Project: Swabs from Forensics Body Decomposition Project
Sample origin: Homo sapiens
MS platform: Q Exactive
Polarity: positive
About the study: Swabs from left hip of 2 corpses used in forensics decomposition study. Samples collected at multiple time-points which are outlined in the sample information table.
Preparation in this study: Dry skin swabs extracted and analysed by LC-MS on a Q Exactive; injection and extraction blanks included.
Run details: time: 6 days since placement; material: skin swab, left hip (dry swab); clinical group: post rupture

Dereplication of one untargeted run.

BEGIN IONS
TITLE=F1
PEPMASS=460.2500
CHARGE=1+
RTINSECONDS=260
81.0704 194 C6H9+
91.0547 247 C7H7+
95.0496 359 C6H7O+
105.0702 209 C8H9+
117.0715 251
119.0857 328 C9H11+
133.1011 243
143.0856 235 C11H11+
145.1011 999 C11H13+
159.1167 226 C12H15+
161.1325 220 C12H17+
185.1324 404 C14H17+
187.1481 192 C14H19+
203.1430 572 C14H19O+
205.1021 312 C16H13+
263.1640 406 C16H23O3+
323.1854 200 C18H27O5+
415.1459 245
END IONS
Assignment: Likely formula C22H34O9 ([M+NH4]+, ion C22H38NO9+). Confidence 0.94.

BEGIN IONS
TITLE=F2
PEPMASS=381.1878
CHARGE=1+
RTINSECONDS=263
81.0704 67 C6H9+
93.0703 79 C7H9+
95.0859 60 C7H11+
105.0701 52 C8H9+
119.0857 61 C9H11+
121.1013 190 C9H13+
130.0500 59
139.1117 58 C9H15O+
145.1011 75 C11H13+
148.0602 68
161.1323 106 C12H17+
179.1429 74 C12H19O+
261.1458 222 C14H22NaO3+
321.1667 695 C16H26NaO5+
322.1701 163
323.1456 228 C15H24NaO6+
323.1820 81 C16H28NaO5+
381.1880 999 C18H30NaO7+ (precursor)
END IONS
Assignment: Likely formula C18H30O7 ([M+Na]+, ion C18H30NaO7+). Confidence 0.94.

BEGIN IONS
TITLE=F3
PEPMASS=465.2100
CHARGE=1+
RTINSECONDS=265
81.0704 134 C6H9+
91.0547 222 C7H7+
93.0703 135 C7H9+
105.0702 340 C8H9+
119.0857 423 C9H11+
145.1011 230 C11H13+
147.1167 749 C11H15+
148.1201 173
203.1431 143 C14H19O+
207.1380 100 C13H19O2+
215.1276 93
285.1449 100 C16H22NaO3+
345.1668 241 C18H26NaO5+
347.1823 163 C18H28NaO5+
405.1879 692 C20H30NaO7+
406.1912 186
407.2035 300 C20H32NaO7+
465.2083 999 C22H34NaO9+ (precursor)
END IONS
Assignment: Likely formula C22H34O9 ([M+Na]+, ion C22H34NaO9+). Confidence 0.96.

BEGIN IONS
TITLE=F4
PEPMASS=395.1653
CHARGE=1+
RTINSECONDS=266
81.0705 43 C6H9+
91.0556 58 C7H7+
93.0703 54 C7H9+
95.0860 70 C7H11+
101.0600 259 C5H9O2+
105.0714 63 C8H9+
133.1012 129
135.1169 54 C10H15+
151.1116 145 C10H15O+
211.1329 44 C12H19O3+
275.1251 156 C14H20NaO4+
277.1455 95 C16H21O4+
335.1463 446 C16H24NaO6+
335.1838 79
336.1496 105
337.1665 142 C18H25O6+
337.2037 89
395.1666 999 C18H28NaO8+ (precursor)
END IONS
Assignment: Likely formula C18H28O8 ([M+Na]+, ion C18H28NaO8+). Class: Carboxylic acids and derivatives. Confidence 0.94.

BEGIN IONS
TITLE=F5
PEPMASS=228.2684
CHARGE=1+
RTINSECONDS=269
81.0704 6
95.0859 10
109.1015 6
116.1435 245 C7H18N+
117.1469 24
174.1852 15
228.2683 999 C15H34N+ (precursor)
END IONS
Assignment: The ion is C15H34N+. Class: Organonitrogen compounds. Confidence 1.00.

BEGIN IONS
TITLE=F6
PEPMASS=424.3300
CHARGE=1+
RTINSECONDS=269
81.0713 154 C6H9+
87.0455 119 C4H7O2+
89.0602 76 C4H9O2+
99.0809 362 C6H11O+
101.0601 208 C5H9O2+
101.0965 81 C6H13O+
107.0871 79 C8H11+
115.0756 324 C6H11O2+
117.0912 212 C6H13O2+
157.1222 999 C9H17O2+
158.1258 91
171.1403 190
175.1329 99 C9H19O3+
215.1671 82
305.1715 104
364.1794 88
365.1925 171
407.3004 105 C21H43O7+
END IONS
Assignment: Likely formula C21H42O7 ([M+NH4]+, ion C21H46NO7+). Confidence 0.90.
Ranked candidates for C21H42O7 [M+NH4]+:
C=CCOCC(C)OCC(C)OCC(C)OCC(C)OCC(C)OCC(C)O (0.17)
C=CCOCCCOCCCOCCCOCCCOCCCOCCCO (in silico) (0.04)
not listed (0.79)

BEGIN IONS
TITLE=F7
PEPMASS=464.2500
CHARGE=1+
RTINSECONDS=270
79.0548 32
81.0704 53 C6H9+
91.0547 182 C7H7+
93.0703 43 C7H9+
105.0702 260 C8H9+
106.0735 25
119.0857 250 C9H11+
120.0890 31
133.1012 20
145.1011 30
147.1167 999 C11H15+
148.1200 147
189.1639 21
207.1378 35
327.1796 19
345.1668 33
387.2003 36
405.1879 77
END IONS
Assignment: Likely formula C21H34O10 ([M+NH4]+, ion C21H38NO10+). Class: Carboxylic acids and derivatives. Confidence 0.93.

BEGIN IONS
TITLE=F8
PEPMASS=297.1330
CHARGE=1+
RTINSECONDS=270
79.0547 18
81.0704 24
93.0703 17
95.0859 32
105.0702 34
107.0858 38
121.1013 27
123.0806 21
129.0546 18
133.0648 999 C9H9O+
134.0681 115
135.1167 15
151.0753 27
161.1324 26
179.1429 20
186.2215 35
279.1222 24
279.2315 17
END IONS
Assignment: Likely formula C15H20O6 ([M+H]+, ion C15H21O6+). Confidence 0.91.

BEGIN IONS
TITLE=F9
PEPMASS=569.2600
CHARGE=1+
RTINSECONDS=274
81.0704 95 C6H9+
87.0446 135 C4H7O2+
89.0602 517 C4H9O2+
95.0860 100 C7H11+
105.0702 85 C8H9+
119.0872 78
133.0859 304
177.1146 111
183.1382 83 C11H19O2+
329.1719 260 C18H26NaO4+
330.1750 75
389.1931 365 C20H30NaO6+
390.1956 89
449.2136 306 C22H34NaO8+
450.2171 90
509.2349 325 C24H38NaO10+
510.2384 111
569.2540 999 C26H42NaO12+ (precursor)
END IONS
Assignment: Likely formula C26H42O12 ([M+Na]+, ion C26H42NaO12+). This ion alone may not settle the call. Confidence 0.91.

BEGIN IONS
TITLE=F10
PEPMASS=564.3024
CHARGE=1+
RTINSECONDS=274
81.0704 177 C6H9+
89.0602 407 C4H9O2+
93.0703 166 C7H9+
95.0859 183 C7H11+
105.0702 177 C8H9+
107.0859 185 C8H11+
119.0856 193 C9H11+
131.0856 162 C10H11+
133.0858 259
133.1011 235
145.1012 181 C11H13+
147.1167 324 C11H15+
187.1480 316 C14H19+
211.1481 188 C16H19+
229.1586 256 C16H21O+
247.1691 999 C16H23O2+
248.1725 187
307.1904 191 C18H27O4+
END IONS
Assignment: Likely formula C26H42O12 ([M+NH4]+, ion C26H46NO12+). Confidence 0.96.

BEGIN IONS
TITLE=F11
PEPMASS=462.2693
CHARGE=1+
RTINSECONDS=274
81.0704 56 C6H9+
85.0653 42 C5H9O+
91.0547 137 C7H7+
93.0703 47 C7H9+
105.0702 227 C8H9+
107.0858 38
119.0857 195 C9H11+
131.0855 87 C10H11+
145.1011 155 C11H13+
147.1167 999 C11H15+
148.1200 69
159.1167 37
187.1480 293 C14H19+
188.1513 50
205.1586 185 C14H21O+
206.1618 37
265.1795 112 C16H25O3+
325.2005 64 C18H29O5+
END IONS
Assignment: Likely formula C22H36O9 ([M+NH4]+, ion C22H40NO9+). Class: Carboxylic acids and derivatives. Confidence 0.99.

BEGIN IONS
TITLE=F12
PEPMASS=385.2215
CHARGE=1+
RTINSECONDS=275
79.0548 62 C6H7+
81.0704 86 C6H9+
85.0653 44 C5H9O+
91.0547 239 C7H7+
93.0703 80 C7H9+
95.0859 40
105.0702 389 C8H9+
107.0858 53 C8H11+
119.0857 324 C9H11+
131.0855 101 C10H11+
133.1011 51
145.1011 161 C11H13+
147.1167 999 C11H15+
148.1199 76
159.1167 40 C12H15+
187.1479 193 C14H19+
188.1514 39
205.1586 81 C14H21O+
END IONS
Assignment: Likely formula C20H32O7 ([M+H]+, ion C20H33O7+). Confidence 0.93.

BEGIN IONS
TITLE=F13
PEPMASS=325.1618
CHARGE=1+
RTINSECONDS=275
81.0704 286 C6H9+
85.0653 31 C5H9O+
91.0546 32 C7H7+
95.0860 30 C7H11+
98.9845 155
105.0702 55 C8H9+
119.0857 50 C9H11+
123.1169 294 C9H15+
124.1202 35
145.1010 39 C11H13+
147.1167 113 C11H15+
183.1379 31 C11H19O2+
187.1480 38 C14H19+
205.1199 56 C11H18NaO2+
205.1584 29
265.1407 425 C13H22NaO4+
266.1440 79
325.1618 999 C15H26NaO6+ (precursor)
END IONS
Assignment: Likely formula C15H26O6 ([M+Na]+, ion C15H26NaO6+). Confidence 0.94.
Ranked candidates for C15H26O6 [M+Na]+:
(3,6-diacetyloxy-2,4-dimethylheptyl) acetate, CC(=O)OCC(C)C(OC(C)=O)C(C)CC(C)OC(C)=O (0.05)
[(3R,4S,6R)-4,6-diacetyloxy-7-methyloctan-3-yl] acetate, CCC(OC(C)=O)C(CC(OC(C)=O)C(C)C)OC(C)=O (0.04)
CCCCCC(OC(C)=O)C(CCOC(C)=O)OC(C)=O (in silico) (0.03)
not listed (0.88)

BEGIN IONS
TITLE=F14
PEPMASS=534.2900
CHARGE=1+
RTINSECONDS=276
81.0704 96 C6H9+
89.0602 134 C4H9O2+
105.0702 100 C8H9+
117.0701 196 C9H9+
119.0858 128 C9H11+
131.0856 200 C10H11+
143.0855 109 C11H11+
145.1011 160 C11H13+
147.1168 98 C11H15+
157.1011 194 C12H13+
159.1168 999 C12H15+
160.1201 140
199.1481 277 C15H19+
217.1586 607 C15H21O+
218.1619 119
277.1795 150 C17H25O3+
337.2005 109 C19H29O5+
397.2226 108 C21H33O7+
END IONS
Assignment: Likely formula C25H40O11 ([M+NH4]+, ion C25H44NO11+). Confidence 0.99.

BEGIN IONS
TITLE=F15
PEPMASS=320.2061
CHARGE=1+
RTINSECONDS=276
79.0548 20
81.0705 901 C6H9+
82.0737 65
85.0653 42 C5H9O+
95.0859 33
123.1170 999 C9H15+
124.1203 116
141.1273 45 C9H17O+
183.1379 225 C11H19O2+
184.1413 37
243.1589 182 C13H23O4+
244.1624 34
261.1463 12
END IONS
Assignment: Likely formula C15H26O6 ([M+NH4]+, ion C15H30NO6+). Confidence 0.98.
Ranked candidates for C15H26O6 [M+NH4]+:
2,2-bis(acetyloxymethyl)heptyl acetate, CCCCCC(COC(C)=O)(COC(C)=O)COC(C)=O (0.32)
(6,7-diacetyloxy-5-ethylheptyl) acetate, CCC(CCCCOC(C)=O)C(COC(C)=O)OC(C)=O (0.04)
CCCCCCC(OC(C)=O)C(COC(C)=O)OC(C)=O (in silico) (0.04)
not listed (0.60)

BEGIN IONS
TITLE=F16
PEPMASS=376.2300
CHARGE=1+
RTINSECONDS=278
81.0705 123 C6H9+
83.0497 56 C5H7O+
93.0704 84 C7H9+
95.0860 163 C7H11+
107.0859 73 C8H11+
109.1014 62 C8H13+
119.0857 63 C9H11+
121.1014 135 C9H13+
123.0806 59 C8H11O+
129.0524 92
135.1170 69 C10H15+
137.1325 61 C10H17+
161.1324 164 C12H17+
179.1430 999 C12H19O+
180.1462 153
209.0184 127
239.1640 314 C14H23O3+
240.1674 58
END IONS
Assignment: Likely formula C18H30O7 ([M+NH4]+, ion C18H34NO7+). Confidence 0.97.

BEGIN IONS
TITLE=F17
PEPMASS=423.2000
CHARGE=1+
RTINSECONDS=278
81.0705 89 C6H9+
87.0446 85 C4H7O2+
89.0602 87 C4H9O2+
93.0704 49 C7H9+
95.0859 110 C7H11+
107.0859 62 C8H11+
109.1017 55 C8H13+
115.0756 51 C6H11O2+
133.0876 54
245.1521 61 C14H22NaO2+
303.1560 210 C16H24NaO4+
304.1605 46
305.1718 237 C16H26NaO4+
363.1772 517 C18H28NaO6+
364.1809 121
365.1930 346 C18H30NaO6+
377.1305 95
423.1970 999 C20H32NaO8+ (precursor)
END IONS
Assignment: Likely formula C20H32O8 ([M+Na]+, ion C20H32NaO8+). Confidence 0.96.

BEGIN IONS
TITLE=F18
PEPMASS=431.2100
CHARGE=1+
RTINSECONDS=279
83.0497 15
87.0446 10
89.0602 25
105.0702 25
107.0858 34
111.0443 21
119.0857 206 C9H11+
120.0890 12
123.0806 13
129.0547 35
133.0648 999 C9H9O+
134.0681 106
135.0804 80 C9H11O+
147.0652 12
151.0753 22
279.1226 31
297.1330 25
END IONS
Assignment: Likely formula C24H30O7 ([M+H]+, ion C24H31O7+). Class: Benzene and substituted derivatives. Confidence 0.91.

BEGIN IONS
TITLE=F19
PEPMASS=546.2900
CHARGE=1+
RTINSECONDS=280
89.0602 240 C4H9O2+
95.0496 282 C6H7O+
107.0858 185 C8H11+
117.0701 232 C9H9+
119.0857 198 C9H11+
129.0699 163 C10H9+
131.0855 288 C10H11+
143.0855 191 C11H11+
145.1011 614 C11H13+
157.1010 176 C12H13+
171.1167 466 C13H15+
173.1325 290 C13H17+
213.1637 223 C16H21+
229.1585 999 C16H21O+
230.1618 203
231.1743 227 C16H23O+
289.1794 291 C18H25O3+
349.2007 164 C20H29O5+
END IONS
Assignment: Likely formula C26H40O11 ([M+NH4]+, ion C26H44NO11+). Confidence 0.97.

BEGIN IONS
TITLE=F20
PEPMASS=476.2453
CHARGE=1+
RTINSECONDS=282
81.0704 214 C6H9+
93.0703 208 C7H9+
105.0701 224 C8H9+
107.0858 159 C8H11+
117.0700 216 C9H9+
119.0856 353 C9H11+
131.0855 216 C10H11+
133.1011 166
159.1167 999 C12H15+
160.1200 156
161.1324 177 C12H17+
173.1323 144 C13H17+
177.1272 554 C12H17O+
183.1166 190 C14H15+
201.1272 226 C14H17O+
219.1377 743 C14H19O2+
220.1411 152
237.1482 241 C14H21O3+
END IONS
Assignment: Likely formula C22H34O10 ([M+NH4]+, ion C22H38NO10+). Confidence 0.97.

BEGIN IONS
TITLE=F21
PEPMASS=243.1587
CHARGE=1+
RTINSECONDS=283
79.0548 38
81.0704 999 C6H9+
82.0737 83
85.0653 10
95.0859 57 C7H11+
102.1281 10
123.1169 915 C9H15+
124.1202 114
158.1902 13
183.1377 17
186.2215 54
187.2250 15
END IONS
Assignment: Likely formula C13H22O4 ([M+H]+, ion C13H23O4+). Confidence 0.94.

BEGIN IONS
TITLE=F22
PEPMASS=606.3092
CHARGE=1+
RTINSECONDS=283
89.0602 120 C4H9O2+
93.0703 111 C7H9+
95.0495 524 C6H7O+
117.0700 123 C9H9+
119.0856 109 C9H11+
129.0699 175 C10H9+
131.0854 146 C10H11+
143.0854 149 C11H11+
145.1010 179 C11H13+
169.1009 118 C13H13+
171.1166 545 C13H15+
187.1479 205 C14H19+
211.1479 157 C16H19+
229.1584 999 C16H21O+
230.1617 200
289.1793 175 C18H25O3+
349.2005 131 C20H29O5+
409.2215 110 C22H33O7+
END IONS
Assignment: Likely formula C28H44O13 ([M+NH4]+, ion C28H48NO13+). Confidence 0.98.

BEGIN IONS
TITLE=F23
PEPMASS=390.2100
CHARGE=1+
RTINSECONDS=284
79.0548 165 C6H7+
81.0704 108 C6H9+
93.0703 380 C7H9+
95.0859 105 C7H11+
107.0858 131 C8H11+
121.1013 999 C9H13+
122.1046 117
135.1168 70 C10H15+
147.1167 67 C11H15+
149.0232 465 C8H5O3+
149.0960 274 C10H13O+
167.1065 271 C10H15O2+
175.1479 116 C13H19+
193.1222 74 C12H17O2+
193.1586 229 C13H21O+
227.1275 294 C12H19O4+
253.1429 170 C14H21O4+
253.1794 182 C15H25O3+
END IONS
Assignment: Likely formula C18H28O8 ([M+NH4]+, ion C18H32NO8+). Confidence 0.99.

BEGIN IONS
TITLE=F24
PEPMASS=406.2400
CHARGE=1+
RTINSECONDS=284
79.0548 79 C6H7+
81.0704 144 C6H9+
84.0449 44
93.0703 286 C7H9+
95.0859 113 C7H11+
98.9845 72
107.0858 336 C8H11+
109.1014 75 C8H13+
121.1013 211 C9H13+
130.0499 80
147.1167 69 C11H15+
148.0603 120
149.1324 999 C11H17+
150.1357 149
209.1534 124 C13H21O2+
269.1744 97 C15H25O4+
287.1611 109
347.1826 286
END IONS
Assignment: Likely formula C19H32O8 ([M+NH4]+, ion C19H36NO8+). Class: Carboxylic acids and derivatives. Confidence 0.95.

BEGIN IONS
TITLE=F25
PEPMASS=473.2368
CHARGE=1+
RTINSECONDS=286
79.0548 114 C6H7+
81.0705 82 C6H9+
91.0547 123 C7H7+
93.0703 95 C7H9+
95.0859 110 C7H11+
105.0702 107 C8H9+
107.0858 106 C8H11+
117.0701 301 C9H9+
118.0732 39
119.0857 118 C9H11+
131.0855 434 C10H11+
132.0886 57
133.1012 41
145.1011 324 C11H13+
146.1043 48
173.1324 999 C13H17+
174.1357 194
233.1535 54 C15H21O2+
END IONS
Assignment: The ion is C23H37O10+. Confidence 0.99.

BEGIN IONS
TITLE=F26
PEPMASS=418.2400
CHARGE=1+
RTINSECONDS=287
81.0704 280 C6H9+
93.0703 223 C7H9+
95.0859 229 C7H11+
105.0702 179 C8H9+
107.0858 262 C8H11+
119.0857 324 C9H11+
121.1013 329 C9H13+
133.1011 188
161.1324 897 C12H17+
175.1479 228 C13H19+
185.1323 221 C14H17+
203.1429 415 C14H19O+
221.1534 999 C14H21O2+
222.1567 202
223.1693 219 C14H23O2+
239.1639 297 C14H23O3+
281.1743 303 C16H25O4+
391.1458 364
END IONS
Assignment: Likely formula C20H32O8 ([M+NH4]+, ion C20H36NO8+). Confidence 0.93.

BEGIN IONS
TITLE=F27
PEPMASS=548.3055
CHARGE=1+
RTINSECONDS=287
81.0704 69 C6H9+
85.0652 70 C5H9O+
105.0702 75 C8H9+
117.0700 144 C9H9+
119.0856 86 C9H11+
131.0855 246 C10H11+
133.1011 75
145.1010 198 C11H13+
157.1010 121 C12H13+
171.1167 92 C13H15+
173.1324 999 C13H17+
213.1635 219 C16H21+
231.1741 344 C16H23O+
232.1774 73
233.1533 110 C15H21O2+
291.1950 106 C18H27O3+
351.2160 80 C20H31O5+
411.2372 70 C22H35O7+
END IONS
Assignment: Likely formula C26H42O11 ([M+NH4]+, ion C26H46NO11+). Confidence 0.95.

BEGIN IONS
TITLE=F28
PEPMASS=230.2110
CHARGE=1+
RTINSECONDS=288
85.1017 39
86.0605 13
90.0554 16
184.2059 101 C12H26N+
185.2094 18
202.2164 999 C12H28NO+
203.2198 162
212.2007 400 C13H26NO+
213.2041 68
230.2112 807 C13H28NO2+ (precursor)
END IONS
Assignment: Likely formula C13H27NO2 ([M+H]+, ion C13H28NO2+). Confidence 0.98.

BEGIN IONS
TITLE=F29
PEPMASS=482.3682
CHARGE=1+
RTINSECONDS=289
81.0704 123 C6H9+
87.0446 70 C4H7O2+
89.0602 106 C4H9O2+
97.0652 67 C6H9O+
99.0808 349 C6H11O+
101.0964 94 C6H13O+
115.0756 316 C6H11O2+
117.0912 168 C6H13O2+
133.0860 79
157.1223 999 C9H17O2+
158.1256 116
161.1324 54 C12H17+
175.1328 81 C9H19O3+
185.1535 137 C11H21O2+
215.1638 98 C12H23O3+
363.2177 46
423.2417 69
465.3420 58 C24H49O8+
END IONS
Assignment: Likely formula C24H48O8 ([M+NH4]+, ion C24H52NO8+). Confidence 0.91.
